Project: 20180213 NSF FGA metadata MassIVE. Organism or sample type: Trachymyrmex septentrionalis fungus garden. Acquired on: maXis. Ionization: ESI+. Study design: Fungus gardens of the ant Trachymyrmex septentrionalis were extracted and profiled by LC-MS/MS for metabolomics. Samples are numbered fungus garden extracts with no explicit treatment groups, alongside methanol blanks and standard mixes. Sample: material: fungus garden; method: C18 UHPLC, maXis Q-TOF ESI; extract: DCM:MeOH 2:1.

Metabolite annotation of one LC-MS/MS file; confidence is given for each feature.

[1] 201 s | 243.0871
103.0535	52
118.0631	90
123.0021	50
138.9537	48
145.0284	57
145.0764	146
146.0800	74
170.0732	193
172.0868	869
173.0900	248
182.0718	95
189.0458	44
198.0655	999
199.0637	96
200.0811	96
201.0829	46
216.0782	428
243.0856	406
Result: C12H10N4O2, seen as [M+H]+; assigned to lumichrome, Cc1cc2nc3[nH]c(=O)[nH]c(=O)c3nc2cc1C. Likely class: Pteridines and derivatives.
Peak assignments: 243.0856: C12H11N4O2+ (precursor); 200.0811: C11H10N3O+ loss of HNCO; 198.0655: C11H8N3O+ loss of CH3NO; 182.0718: C11H8N3+ loss of CH3NO2; 172.0868: C10H10N3+ loss of C2HNO2; 145.0764: C9H9N2+ loss of C3H2N2O2; 145.0284: C9H5O2+ loss of C3H6N4; 103.0535: C8H7+ loss of C4H4N4O2
Candidates for C12H10N4O2 [M+H]+, with the chance of each: lumichrome, Cc1cc2nc3[nH]c(=O)[nH]c(=O)c3nc2cc1C 0.92; something else 0.08

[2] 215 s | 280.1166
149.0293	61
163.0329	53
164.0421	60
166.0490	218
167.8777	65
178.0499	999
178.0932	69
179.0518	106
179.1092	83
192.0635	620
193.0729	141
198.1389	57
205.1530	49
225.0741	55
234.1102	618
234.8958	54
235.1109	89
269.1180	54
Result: Likely formula C14H17NO5 ([M+H]+, ion C14H18NO5+). Likely class: Carboxylic acids and derivatives.
Peak assignments: 234.1102: C13H16NO3+ loss of CH2O2; 225.0741: C11H13O5+ loss of C3H5N; 192.0635: C10H10NO3+ loss of C4H8O2; 178.0499: C9H8NO3+ loss of C5H10O2; 166.0490: C8H8NO3+ loss of C6H10O2
Candidates for C14H17NO5 [M+H]+, with the chance of each: CC(C)CC(C(=O)O)N1Cc2c(O)cc(O)cc2C1=O (in silico) 0.22; something else 0.78

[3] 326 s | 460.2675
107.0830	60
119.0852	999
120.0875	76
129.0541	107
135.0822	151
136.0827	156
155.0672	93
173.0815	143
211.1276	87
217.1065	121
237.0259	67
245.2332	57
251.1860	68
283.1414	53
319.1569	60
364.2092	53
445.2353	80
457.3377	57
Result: Composition C26H38NO6+; not identified further.
Peak assignments: 364.2092: C20H30NO5+ loss of C6H8O; 251.1860: C12H27O5+; 217.1065: C10H17O5+; 173.0815: C8H13O4+; 129.0541: C6H9O3+; 119.0852: C9H11+

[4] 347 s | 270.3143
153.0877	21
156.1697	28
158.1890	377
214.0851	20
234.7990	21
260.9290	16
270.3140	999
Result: Composition C18H40N+; not identified further. Likely class: Organonitrogen compounds.
Peak assignments: 270.3140: C18H40N+ (precursor); 158.1890: C10H24N+ loss of C8H16

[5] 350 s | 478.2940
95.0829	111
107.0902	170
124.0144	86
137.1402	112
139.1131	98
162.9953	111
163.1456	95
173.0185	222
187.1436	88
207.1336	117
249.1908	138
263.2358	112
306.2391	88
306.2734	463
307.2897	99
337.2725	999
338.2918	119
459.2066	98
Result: LPE 18:2, C23H44NO7P, [M+H]+; lysophosphatidylethanolamine by its class-specific fragments. The chain is known only by its carbons and double bonds.
Peak assignments: 337.2725: C21H37O3+ loss of C2H8NO4P; 263.2358: C18H31O+; 124.0144: C2H7NO3P+

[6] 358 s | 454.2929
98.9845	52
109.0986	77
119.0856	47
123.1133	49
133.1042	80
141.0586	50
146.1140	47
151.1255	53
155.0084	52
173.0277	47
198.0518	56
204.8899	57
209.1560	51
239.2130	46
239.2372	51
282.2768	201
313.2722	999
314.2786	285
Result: lysophosphatidylethanolamine; LPE 16:0; C21H44NO7P; [M+H]+. The spectrum gives chain length, not branching or attachment site.
Peak assignments: 313.2722: C19H37O3+ loss of C2H8NO4P; 282.2768: C18H36NO+ loss of C3H9O6P; 239.2372: C16H31O+; 198.0518: C5H13NO5P+; 119.0856: C9H11+; 98.9845: H4O4P+

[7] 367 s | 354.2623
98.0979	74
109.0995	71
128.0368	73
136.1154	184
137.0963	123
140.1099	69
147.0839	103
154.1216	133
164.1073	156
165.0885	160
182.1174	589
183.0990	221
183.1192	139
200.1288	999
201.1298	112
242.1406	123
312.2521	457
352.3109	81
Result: Composition C20H36NO4+; not identified further.
Peak assignments: 312.2521: C18H34NO3+ loss of C2H2O; 200.1288: C10H18NO3+ loss of C10H18O; 182.1174: C10H16NO2+ loss of C10H20O2; 164.1073: C10H14NO+ loss of C10H22O3; 154.1216: C9H16NO+; 137.0963: C9H13O+

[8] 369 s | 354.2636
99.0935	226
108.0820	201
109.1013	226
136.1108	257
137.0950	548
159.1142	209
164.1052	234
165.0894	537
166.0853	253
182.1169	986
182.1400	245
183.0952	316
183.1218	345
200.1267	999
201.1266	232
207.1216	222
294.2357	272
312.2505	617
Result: Composition C20H36NO4+; not identified further.
Peak assignments: 312.2505: C18H34NO3+ loss of C2H2O; 200.1267: C10H18NO3+ loss of C10H18O; 182.1169: C10H16NO2+ loss of C10H20O2; 166.0853: C9H12NO2+ loss of C11H24O2; 165.0894: C10H13O2+ loss of C10H23NO2; 137.0950: C9H13O+; 136.1108: C9H14N+; 109.1013: C8H13+

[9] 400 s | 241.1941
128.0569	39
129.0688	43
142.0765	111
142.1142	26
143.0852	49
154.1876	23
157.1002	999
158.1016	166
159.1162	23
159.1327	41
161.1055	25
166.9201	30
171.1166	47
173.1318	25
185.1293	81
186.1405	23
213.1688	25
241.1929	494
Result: Composition C18H25+; not identified further.
Peak assignments: 241.1929: C18H25+ (precursor); 171.1166: C13H15+ loss of C5H10; 157.1002: C12H13+ loss of C6H12; 143.0852: C11H11+ loss of C7H14; 129.0688: C10H9+ loss of C8H16

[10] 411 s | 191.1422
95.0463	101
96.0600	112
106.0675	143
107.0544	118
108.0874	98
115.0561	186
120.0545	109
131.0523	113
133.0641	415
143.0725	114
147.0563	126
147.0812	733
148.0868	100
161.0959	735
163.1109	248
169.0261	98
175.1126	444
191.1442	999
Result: Composition C13H19O+; not identified further.
Peak assignments: 191.1442: C13H19O+ (precursor); 175.1126: C12H15O+ loss of CH4; 163.1109: C11H15O+ loss of C2H4; 161.0959: C11H13O+ loss of C2H6; 147.0812: C10H11O+ loss of C3H8; 133.0641: C9H9O+ loss of C4H10

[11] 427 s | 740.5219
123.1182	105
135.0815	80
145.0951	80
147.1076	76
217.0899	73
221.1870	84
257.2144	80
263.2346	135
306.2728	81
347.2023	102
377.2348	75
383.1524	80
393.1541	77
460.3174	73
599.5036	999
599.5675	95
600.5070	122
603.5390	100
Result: [M+H]+ of PE 36:4, C41H74NO8P (rule-based lipid annotation). Only the total of carbons and double bonds is known.
Peak assignments: 599.5036: C39H67O4+ loss of C2H8NO4P; 460.3174: C24H47NO5P+; 347.2023: C24H27O2+; 263.2346: C18H31O+; 135.0815: C9H11O+

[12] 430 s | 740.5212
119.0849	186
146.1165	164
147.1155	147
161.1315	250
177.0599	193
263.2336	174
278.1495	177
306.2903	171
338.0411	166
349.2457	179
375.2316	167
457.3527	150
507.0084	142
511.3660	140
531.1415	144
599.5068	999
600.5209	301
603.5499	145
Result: phosphatidylethanolamine; PE 36:4; C41H74NO8P; [M+H]+.
Peak assignments: 599.5068: C39H67O4+ loss of C2H8NO4P; 278.1495: C12H25NO4P+; 161.1315: C12H17+; 147.1155: C11H15+; 146.1165: C7H16NO2+; 119.0849: C9H11+
